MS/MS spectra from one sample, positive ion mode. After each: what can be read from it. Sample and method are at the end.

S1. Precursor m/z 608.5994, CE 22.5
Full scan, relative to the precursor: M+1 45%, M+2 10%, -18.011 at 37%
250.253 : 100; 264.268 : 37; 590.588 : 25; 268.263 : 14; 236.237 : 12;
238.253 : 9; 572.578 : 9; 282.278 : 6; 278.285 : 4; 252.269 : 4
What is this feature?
Level 3: Cer 39:1;O2 | C39H77NO3 | [M+H]+. Retention 663 s.
Fragment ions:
- 236.237 C16H30N+
- 238.253 C16H32N+
- 250.253 C17H32N+
- 264.268 C18H34N+
- 268.263 C17H34NO+
- 282.278 C18H36NO+
- 572.578 C39H74NO+ (2 H2O lost)
- 590.588 C39H76NO2+ (H2O lost)

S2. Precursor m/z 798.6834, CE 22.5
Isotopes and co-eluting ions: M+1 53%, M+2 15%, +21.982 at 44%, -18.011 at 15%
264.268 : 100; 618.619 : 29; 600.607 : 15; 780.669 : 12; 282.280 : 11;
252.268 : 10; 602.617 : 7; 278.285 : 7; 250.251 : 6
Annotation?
Level 3: HexCer 18:1;O2/23:0 | C47H91NO8 | [M+H]+. Double-bond positions are not determined. Retention 664 s.
Fragment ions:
- 252.268 C17H34N+
- 264.268 C18H34N+
- 278.285 C19H36N+
- 282.280 C18H36NO+
- 600.607 C41H78NO+
- 618.619 C41H80NO2+
- 780.669 C47H90NO7+ (H2O lost)

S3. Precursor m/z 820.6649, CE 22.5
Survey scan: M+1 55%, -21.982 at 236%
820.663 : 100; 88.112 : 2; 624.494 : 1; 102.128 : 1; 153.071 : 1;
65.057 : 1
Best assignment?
[M+Na]+ of HexCer 41:1;O2, C47H91NO8. This ion alone may not settle the call. Retention 665 s.
Fragment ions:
- 88.112 C5H14N+
- 102.128 C6H16N+
- 153.071 C12H9+
- 820.663 precursor

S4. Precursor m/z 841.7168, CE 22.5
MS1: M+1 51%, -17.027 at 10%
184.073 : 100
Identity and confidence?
Level 3: SM 44:2;O2 | C49H97N2O6P | [M+H]+. Only the total of carbons and double bonds is known. Retention 667 s.
Fragment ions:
- 184.073 C5H15NO4P+

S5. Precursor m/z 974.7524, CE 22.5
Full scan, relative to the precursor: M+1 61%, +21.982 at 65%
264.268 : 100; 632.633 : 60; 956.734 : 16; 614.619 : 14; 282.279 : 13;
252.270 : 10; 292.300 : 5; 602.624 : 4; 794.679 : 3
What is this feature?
Ion C54H104NO13+, likely [M+H]+ of C54H103NO13; structure open. Likely class: Sphingolipids. Retention 668 s.
Fragment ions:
- 252.270 C17H34N+
- 264.268 C18H34N+
- 282.279 C18H36NO+
- 292.300 C20H38N+
- 632.633 C42H82NO2+
- 956.734 C54H102NO12+ (H2O lost)

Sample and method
Species: Homo sapiens
MS platform: Thermo Q Exactive Orbitrap
This injection: material: HepG2 cells; treatment: desaturase inhibitor; method: Reversed phase; Acquity CSH C18 (100 x 2.1mm, 1.7um); strain: HepG2; time: 24 h
Data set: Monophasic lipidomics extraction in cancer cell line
